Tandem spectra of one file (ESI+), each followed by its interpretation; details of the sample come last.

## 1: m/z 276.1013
85.028:71[C4H5O2+] 115.038:11[C5H7O3+] 115.075:10[C6H11O2+] 138.055:5[C7H8NO2+] 141.011:34[C5H5N2OS+] 144.102:4[C7H14NO2+] 159.112:8[C7H15N2O2+] 185.061:15[C7H11N3OS+•] 200.085:100[C8H14N3OS+ (C2H4O3 lost)]
Assignment: Ion formula probably C10H18N3O4S+. It comes off at 1.9 min.

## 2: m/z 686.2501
123.044:41[C7H7O2+] 136.076:8 165.054:100[C9H9O3+] 182.081:23[C9H12NO3+]
Assignment: Precursor ion composition C27H44NO19+; no structure assigned. It comes off at 1.7 min.

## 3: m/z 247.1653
85.028:100[C4H5O2+] 86.096:4[C5H12N+] 103.038:13[C4H7O3+] 138.091:5[C8H12NO+] 144.102:8[C7H14NO2+] 202.162:7
Assignment: The ion is C11H23N2O4+. It comes off at 1.9 min.

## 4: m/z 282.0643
86.096:100[C5H12N+] 99.080:4[C6H11O+] 112.075:5[C6H10NO+] 132.101:23[C6H14NO2+] 161.060:6 177.054:5
Assignment: The ion is C9H16NO7S+. Another ion of the same compound would help confirm this. It comes off at 1.9 min.

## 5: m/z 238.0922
85.028:10[C4H5O2+] 86.060:40[C4H8NO+] 86.990:4 87.044:23[C4H7O2+] 88.039:4[C3H6NO2+] 90.055:10[C3H8NO2+] 94.065:4[C6H8N+] 96.044:10[C5H6NO+] 99.044:35[C5H7O2+] 100.039:5[C4H6NO2+] 103.021:4 112.039:12[C5H6NO2+] 123.068:7 129.037:4 142.050:10[C6H8NO3+ (C2H8O4 lost)] 146.062:7 147.063:7 150.055:34 156.048:23 156.066:5[C7H10NO3+ (CH6O4 lost)] 160.060:100[C6H10NO4+ (C2H6O3 lost)] 166.086:5 174.058:11 192.067:5 202.072:11 220.082:21
Assignment: Likely formula C8H15NO7 ([M+H]+, ion C8H16NO7+). It comes off at 1.9 min.
Chance of each structure for C8H15NO7 [M+H]+: N-acetyl-glucosaminic acid, CC(=O)NC(C(=O)O)C(O)C(O)C(O)CO: 0.10; CC(=O)N(O)C1C(O)OC(CO)C(O)C1O: 0.07; N-acetyl-2,3,4,5,6-pentahydroxyhexanamide, CC(=O)NC(=O)C(O)C(O)C(O)C(O)CO: 0.05; something else: 0.78

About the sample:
Mass spectrometer: Orbitrap Fusion
Method: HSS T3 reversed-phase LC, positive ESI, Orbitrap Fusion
Run type: pooled QC
Project: Sorghum Root Metabolomics
